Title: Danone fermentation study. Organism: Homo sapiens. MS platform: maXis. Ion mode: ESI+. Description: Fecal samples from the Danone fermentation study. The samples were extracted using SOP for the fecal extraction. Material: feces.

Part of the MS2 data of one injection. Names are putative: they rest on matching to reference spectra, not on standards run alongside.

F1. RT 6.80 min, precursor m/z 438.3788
85.100 <33>
89.059 <149>
133.085 <174>
177.112 <87>
183.211 <27>
221.137 <23>
239.148 <289> = C10H23O6+ (loss of C13H29N)
240.154 <28>
271.261 <33>
377.327 <23>
421.353 <1000> = C23H49O6+ (loss of NH3)
422.356 <201>
423.366 <35>
438.381 <123> = C23H52NO6+ (precursor)
Assignment: Likely formula C23H48O6 ([M+NH4]+, ion C23H52NO6+). Likely class: Organooxygen compounds.
Structure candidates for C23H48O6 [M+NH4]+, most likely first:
0.37 2-[2-[2-[2-(2-tridecoxyethoxy)ethoxy]ethoxy]ethoxy]ethanol, CCCCCCCCCCCCCOCCOCCOCCOCCOCCO
0.03 CCCCCCCCCCC(C)COCCOCCOCCOCCOCCO (in silico)
0.60 not listed

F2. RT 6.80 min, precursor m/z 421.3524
83.085 <51> = C6H11+
85.101 <110> = C6H13+
89.060 <950>
97.103 <34>
99.116 <65> = C7H15+
111.114 <29>
113.133 <28>
125.132 <22>
127.148 <36>
133.087 <523>
134.090 <66>
151.096 <80> = C6H15O4+
152.997 <23>
159.123 <24>
177.111 <237>
180.989 <23>
183.212 <113> = C13H27+
221.138 <34>
227.239 <49>
239.149 <1000> = C10H23O6+ (loss of C13H26)
240.154 <69>
241.153 <32>
271.264 <119> = C17H35O2+ (loss of C6H14O4)
333.305 <28>
377.324 <51>
419.288 <23>
419.309 <25>
421.354 <990> = C23H49O6+ (precursor)
Assignment: Likely formula C23H48O6 ([M+H]+, ion C23H49O6+).
Structure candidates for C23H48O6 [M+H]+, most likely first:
0.46 2-[2-[2-[2-(2-tridecoxyethoxy)ethoxy]ethoxy]ethoxy]ethanol, CCCCCCCCCCCCCOCCOCCOCCOCCOCCO
0.04 CC(C)CC(C)CC(C)CC(C)COCCOCCOCCOCCOCCO
0.03 CC(C)CC(C)CCCC(C)CCOCCOCCOCCOCCOCCO
0.47 not listed

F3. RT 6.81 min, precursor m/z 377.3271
85.102 <75> = C6H13+
89.059 <509>
90.062 <31>
99.117 <66> = C7H15+
107.070 <78> = C4H11O3+
111.117 <24>
113.133 <58> = C8H17+
133.085 <409>
134.089 <33>
151.096 <56> = C6H15O4+
177.112 <124>
178.116 <24>
183.210 <72>
195.123 <1000> = C8H19O5+ (loss of C13H26)
196.125 <86>
227.234 <26>
271.266 <35>
377.326 <652> = C21H45O5+ (precursor)
Assignment: The ion is C21H45O5+.

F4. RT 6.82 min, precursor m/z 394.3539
83.085 <23>
85.100 <51>
89.060 <222>
113.130 <29>
133.085 <170>
151.097 <68> = C6H15O4+
177.112 <39>
195.123 <490> = C8H19O5+ (loss of C13H29N)
196.130 <36>
333.302 <28>
377.326 <1000> = C21H45O5+ (loss of NH3)
378.332 <155>
379.327 <21>
394.356 <33> = C21H48NO5+ (precursor)
Assignment: Likely formula C21H44O5 ([M+NH4]+, ion C21H48NO5+).
Structure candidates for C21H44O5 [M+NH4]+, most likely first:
0.26 2-[2-[2-(2-tridecoxyethoxy)ethoxy]ethoxy]ethanol, CCCCCCCCCCCCCOCCOCCOCCOCCO
0.03 2-[2-[2-[2-(11-methyldodecoxy)ethoxy]ethoxy]ethoxy]ethanol, CC(C)CCCCCCCCCCOCCOCCOCCOCCO
0.71 not listed

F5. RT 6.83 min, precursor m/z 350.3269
85.101 <49> = C6H13+
89.059 <233>
99.119 <51>
107.069 <36>
113.132 <49> = C8H17+
123.087 <26>
127.149 <29>
133.087 <179>
151.096 <1000> = C6H15O4+ (loss of C13H29N)
152.098 <54>
153.103 <33>
183.212 <36>
247.061 <24>
333.299 <597> = C19H41O4+ (loss of NH3)
334.302 <141>
348.258 <42>
Assignment: Likely formula C19H40O4 ([M+NH4]+, ion C19H44NO4+).
Structure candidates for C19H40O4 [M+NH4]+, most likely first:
0.50 2-[2-(2-tridecoxyethoxy)ethoxy]ethanol, CCCCCCCCCCCCCOCCOCCOCCO
0.50 not listed

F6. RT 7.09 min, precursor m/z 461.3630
81.072 <52>
85.100 <67>
135.116 <44>
157.103 <46>
159.116 <51> = C12H15+
169.104 <44>
183.114 <54>
189.089 <55>
199.149 <74>
213.165 <62> = C16H21+
239.183 <63>
271.166 <70>
285.183 <76>
286.188 <55>
289.286 <58>
379.337 <122> = C28H43+ (loss of CH6O4)
381.348 <56>
389.316 <48>
397.348 <82> = C28H45O+ (loss of CH2O2 + H2O)
398.355 <69>
425.342 <1000> = C29H45O2+ (loss of 2 H2O)
426.343 <309>
427.355 <56>
443.353 <299> = C29H47O3+ (loss of H2O)
444.358 <123>
458.350 <81>
459.312 <46>
459.347 <71>
Assignment: The ion is C29H49O4+.

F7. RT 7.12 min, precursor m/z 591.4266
157.104 <22>
411.363 <1000> = C29H47O+ (loss of C6H12O6)
412.366 <328>
413.370 <67>
429.373 <79> = C29H49O2+ (loss of C6H10O5)
430.374 <30>
588.448 <23>
589.378 <26>
589.430 <89>
591.427 <141> = C35H59O7+ (precursor)
Assignment: Likely formula C35H58O7 ([M+H]+, ion C35H59O7+).
Structure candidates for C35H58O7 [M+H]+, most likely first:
0.47 CCC(CCC(C)C1CCC2C3C(=O)C=C4CC(OC5OC(CO)C(O)C(O)C5O)CCC4(C)C3CCC12C)C(C)C
0.53 not listed

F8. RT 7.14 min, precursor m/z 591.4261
411.363 <1000> = C29H47O+ (loss of C6H12O6)
412.366 <313>
413.370 <41>
429.370 <78> = C29H49O2+ (loss of C6H10O5)
430.375 <24>
589.433 <44>
591.427 <137> = C35H59O7+ (precursor)
Assignment: Likely formula C35H58O7 ([M+H]+, ion C35H59O7+).
Structure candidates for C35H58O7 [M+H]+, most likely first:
0.47 CCC(CCC(C)C1CCC2C3C(=O)C=C4CC(OC5OC(CO)C(O)C(O)C5O)CCC4(C)C3CCC12C)C(C)C
0.53 not listed

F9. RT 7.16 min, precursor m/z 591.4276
123.117 <35>
277.216 <21>
337.105 <23>
411.362 <1000> = C29H47O+ (loss of C6H12O6)
412.366 <293>
413.367 <32>
429.373 <28>
430.378 <30>
588.438 <42>
589.341 <27>
589.433 <122>
591.420 <107> = C35H59O7+ (precursor)
Assignment: Likely formula C35H58O7 ([M+H]+, ion C35H59O7+).
Structure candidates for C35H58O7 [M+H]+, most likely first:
0.47 CCC(CCC(C)C1CCC2C3C(=O)C=C4CC(OC5OC(CO)C(O)C(O)C5O)CCC4(C)C3CCC12C)C(C)C
0.53 not listed

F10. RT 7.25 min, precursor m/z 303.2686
79.053 <134>
81.033 <762> = C5H5O+
81.069 <314> = C6H9+
83.085 <297> = C6H11+
91.054 <314> = C7H7+
93.072 <161>
95.085 <203> = C7H11+
105.068 <141>
107.090 <124>
109.100 <302> = C8H13+ (loss of C13H22O)
117.068 <104>
119.085 <312> = C9H11+ (loss of C12H24O)
121.064 <188> = C8H9O+ (loss of C13H26)
121.101 <176> = C9H13+ (loss of C12H22O)
131.084 <119>
133.100 <97>
135.092 <114>
145.102 <139> = C11H13+ (loss of C10H22O)
147.121 <114>
159.114 <163>
161.128 <92>
173.132 <294> = C13H17+ (loss of C8H18O)
187.149 <243> = C14H19+ (loss of C7H16O)
191.128 <168>
191.173 <106>
201.046 <92>
285.262 <302>
303.269 <1000> = C21H35O+ (precursor)
Assignment: The ion is C21H35O+.

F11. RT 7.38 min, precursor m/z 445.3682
97.102 <82>
109.100 <73> = C8H13+
121.101 <71> = C9H13+
129.091 <63> = C7H13O2+
139.073 <86>
149.048 <69>
149.096 <185> = C10H13O+
164.124 <80>
165.090 <1000> = C10H13O2+
177.091 <203> = C11H13O2+
191.182 <96>
192.113 <96>
203.106 <65> = C13H15O2+
205.117 <128>
205.159 <132> = C14H21O+
376.786 <65>
381.313 <65> = C27H41O+ (loss of C2H8O2)
393.404 <88>
409.367 <67>
411.358 <98>
425.342 <94>
425.377 <90>
427.310 <67>
427.356 <977> = C29H47O2+ (loss of H2O)
428.369 <379>
429.334 <124> = C28H45O3+ (loss of CH4)
443.268 <117>
443.317 <545>
Assignment: The ion is C29H49O3+. Likely class: Prenol lipids.

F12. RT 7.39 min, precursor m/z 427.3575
83.085 <61> = C6H11+
95.084 <79>
97.099 <58>
109.102 <68>
119.085 <77> = C9H11+
121.102 <103> = C9H13+
123.117 <94> = C9H15+
137.131 <62>
149.100 <49>
163.113 <56>
165.091 <821> = C10H13O2+
166.094 <152>
177.090 <67> = C11H13O2+
177.164 <51> = C13H21+
189.091 <123> = C12H13O2+
191.108 <57>
191.180 <75> = C14H23+
203.106 <135> = C13H15O2+
205.121 <179>
205.192 <70>
345.277 <74> = C23H37O2+ (loss of C6H10)
359.293 <52> = C24H39O2+ (loss of C5H8)
399.325 <51> = C27H43O2+ (loss of C2H4)
409.346 <97> = C29H45O+ (loss of H2O)
411.329 <64>
411.364 <138>
425.268 <59>
427.357 <1000> = C29H47O2+ (precursor)
Assignment: The ion is C29H47O2+. Likely class: Prenol lipids.

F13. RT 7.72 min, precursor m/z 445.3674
85.103 <103>
107.085 <63> = C8H11+
109.101 <69> = C8H13+
119.086 <73> = C9H11+
121.099 <74>
137.131 <47> = C10H17+
147.117 <95> = C11H15+
149.134 <62>
161.096 <52> = C11H13O+
165.093 <51>
175.115 <47>
185.132 <69> = C14H17+
231.144 <44>
241.196 <44> = C18H25+
253.201 <51>
269.190 <62>
273.180 <68>
311.231 <71>
315.234 <112>
316.235 <45>
357.268 <48>
381.354 <60>
399.359 <65>
409.346 <287> = C29H45O+ (loss of 2 H2O)
427.356 <483> = C29H47O2+ (loss of H2O)
428.357 <136>
443.359 <112>
445.366 <1000>
Assignment: The ion is C29H49O3+.

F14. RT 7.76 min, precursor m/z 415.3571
81.070 <65> = C6H9+
85.102 <78> = C6H13+
97.066 <57>
97.103 <139>
105.035 <59>
107.086 <48> = C8H11+
149.059 <46> = C9H9O2+
151.076 <1000> = C9H11O2+
152.080 <168>
165.091 <69> = C10H13O2+
171.120 <61>
175.140 <57>
181.194 <69> = C13H25+
191.105 <124>
191.180 <53> = C14H23+
201.170 <59>
207.136 <74>
255.214 <71>
256.008 <65>
272.030 <67>
273.214 <115>
273.259 <52>
340.200 <55>
379.318 <48>
413.221 <95>
413.303 <111>
413.333 <71>
415.354 <151> = C28H47O2+ (precursor)
Assignment: The ion is C28H47O2+.
Structure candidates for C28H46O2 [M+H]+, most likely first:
0.14 dehydro-gamma-tocopherol, Cc1c(O)cc2c(c1C)OC(C)(CCCC(C)CCCC(C)CCCC(C)C)C=C2
0.11 CC(=CCCC(C)CCCC1(C)CCc2cc(O)c(C)c(C)c2O1)CCCC(C)C
0.11 CC(C)=CCCC(C)CCCC(C)CCCC1(C)CCc2cc(O)c(C)c(C)c2O1
0.09 CC(=CCC1=C(C)C(=O)C=C(C)C1=O)CCCC(C)CCCC(C)CCCC(C)C
0.09 CC(=CCCC1(C)CCc2cc(O)c(C)c(C)c2O1)CCCC(C)CCCC(C)C
0.46 not listed

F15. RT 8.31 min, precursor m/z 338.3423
81.068 <19>
83.086 <42> = C6H11+
95.085 <21> = C7H11+
97.065 <18> = C6H9O+
97.101 <51> = C7H13+
100.077 <21>
109.099 <25>
111.081 <17> = C7H11O+
111.118 <28> = C8H15+
114.092 <14>
121.102 <30> = C9H13+
123.117 <16> = C9H15+
125.095 <30> = C8H13O+
128.106 <23>
135.115 <15>
136.121 <19>
142.123 <18> = C8H16NO+ (loss of C14H28)
149.134 <30>
170.155 <16> = C10H20NO+ (loss of C12H24)
198.187 <20>
226.223 <16>
240.236 <16>
268.263 <15> = C17H34NO+ (loss of C5H10)
282.279 <20> = C18H36NO+ (loss of C4H8)
303.308 <43>
321.315 <133> = C22H41O+ (loss of NH3)
322.315 <40>
338.342 <1000> = C22H44NO+ (precursor)
Assignment: Likely formula C22H43NO ([M+H]+, ion C22H44NO+).

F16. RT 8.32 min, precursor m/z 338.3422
83.086 <39> = C6H11+
95.084 <24>
97.063 <19>
97.102 <51> = C7H13+
100.074 <35>
109.101 <14> = C8H13+
111.080 <20> = C7H11O+
111.116 <33>
114.092 <24> = C6H12NO+
121.099 <22>
125.096 <21> = C8H13O+
128.108 <20> = C7H14NO+
135.117 <27> = C10H15+
139.112 <16> = C9H15O+ (loss of C13H29N)
142.121 <30>
149.130 <20>
170.155 <18> = C10H20NO+ (loss of C12H24)
198.182 <11>
209.195 <17>
212.203 <17>
226.217 <16> = C14H28NO+ (loss of C8H16)
237.221 <13> = C16H29O+ (loss of C6H15N)
254.251 <13>
282.282 <13>
303.304 <78> = C22H39+ (loss of H2O + NH3)
321.315 <125> = C22H41O+ (loss of NH3)
322.312 <24> = C21H40NO+ (loss of CH4)
338.342 <1000> = C22H44NO+ (precursor)
Assignment: Likely formula C22H43NO ([M+H]+, ion C22H44NO+). Likely class: Fatty Acyls.

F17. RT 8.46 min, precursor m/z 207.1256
83.060 <132> = C4H7N2+ (loss of C6H8N2O)
84.044 <32> = C4H6NO+ (loss of C6H9N3)
122.054 <39>
123.041 <30>
124.087 <119> = C6H10N3+ (loss of C4H5NO)
148.086 <295> = C8H10N3+ (loss of C2H5NO)
148.148 <28>
149.068 <28>
149.084 <23>
150.063 <31>
165.082 <28>
165.112 <519> = C8H13N4+ (loss of C2H2O)
166.098 <157> = C8H12N3O+ (loss of C2H3N)
183.194 <32>
207.124 <1000> = C10H15N4O+ (precursor)
Assignment: The ion is C10H15N4O+.

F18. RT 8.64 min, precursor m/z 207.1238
83.058 <78>
124.087 <173> = C6H10N3+ (loss of C4H5NO)
125.068 <74>
133.051 <19>
148.052 <19>
148.087 <216> = C8H10N3+ (loss of C2H5NO)
149.090 <61>
165.114 <629> = C8H13N4+ (loss of C2H2O)
166.101 <145>
167.098 <45>
167.118 <20>
188.066 <30>
202.250 <33>
207.124 <1000> = C10H15N4O+ (precursor)
Assignment: Likely formula C10H14N4O ([M+H]+, ion C10H15N4O+).

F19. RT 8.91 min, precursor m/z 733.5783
87.044 <237> = C4H7O2+
135.116 <69>
149.131 <97>
161.137 <97>
169.123 <67> = C10H17O2+
175.138 <124>
189.165 <152> = C14H21+
203.184 <72>
207.142 <83>
221.157 <147>
231.066 <88>
235.163 <90>
249.182 <67>
321.263 <108> = C17H37O5+
323.270 <65>
339.279 <111>
341.284 <110> = C24H37O+
342.283 <92>
357.278 <1000> = C24H37O2+
358.286 <424> = C24H38O2+•
359.297 <304>
360.308 <95>
375.296 <69>
389.252 <80>
690.450 <110>
715.554 <224>
730.513 <118>
731.503 <118>
Assignment: The ion is C48H77O5+.
Structure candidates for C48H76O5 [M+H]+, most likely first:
0.38 CCC=CCC=CCC=CCC=CCC=CCCCCCCCC(=O)OC1CCC2(C)C(CCC3C2CC(O)C2(C)C(C(C)CCC(=O)O)CCC32)C1
0.62 not listed

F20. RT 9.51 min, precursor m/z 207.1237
83.062 <136>
124.089 <79>
148.086 <254> = C8H10N3+ (loss of C2H5NO)
149.093 <45>
150.091 <22>
151.984 <23>
163.067 <20>
165.114 <940> = C8H13N4+ (loss of C2H2O)
166.072 <24>
166.097 <139> = C8H12N3O+ (loss of C2H3N)
167.101 <31>
167.119 <27>
167.140 <19>
179.091 <22>
184.103 <22>
207.125 <1000> = C10H15N4O+ (precursor)
Assignment: Likely formula C10H14N4O ([M+H]+, ion C10H15N4O+).

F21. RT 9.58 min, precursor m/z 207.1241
83.060 <156> = C4H7N2+ (loss of C6H8N2O)
84.042 <19>
124.085 <121>
125.090 <29>
148.087 <228> = C8H10N3+ (loss of C2H5NO)
149.070 <21>
149.087 <19>
165.113 <700> = C8H13N4+ (loss of C2H2O)
166.098 <204> = C8H12N3O+ (loss of C2H3N)
167.107 <15>
207.123 <1000> = C10H15N4O+ (precursor)
Assignment: Likely formula C10H14N4O ([M+H]+, ion C10H15N4O+).

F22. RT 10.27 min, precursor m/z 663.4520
87.044 <48>
90.977 <54>
148.145 <31>
251.044 <93>
259.925 <34>
313.710 <36>
327.079 <225>
328.085 <39>
383.105 <54>
383.140 <396> = C22H24O4P+
384.140 <80>
439.203 <562> = C26H32O4P+
440.208 <136>
495.265 <877> = C30H40O4P+ (loss of C12H24)
496.266 <372>
496.812 <35>
497.273 <74>
498.275 <32>
551.330 <583> = C34H48O4P+ (loss of C8H16)
552.332 <172>
553.326 <68>
607.389 <500> = C38H56O4P+ (loss of C4H8)
608.398 <241> = C38H57O4P+•
609.401 <42>
615.516 <33>
622.558 <34>
661.419 <41>
663.452 <1000> = C42H64O4P+ (precursor)
Assignment: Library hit: Tris(2,4-di-tert-butylphenyl)phosphate; C42H63O4P; [M+H]+; CC(C)(C)c1cc(C(C)(C)C)ccc1OP(=O)(Oc1ccc(C(C)(C)C)cc1C(C)(C)C)Oc1ccc(C(C)(C)C)cc1C(C)(C)C.
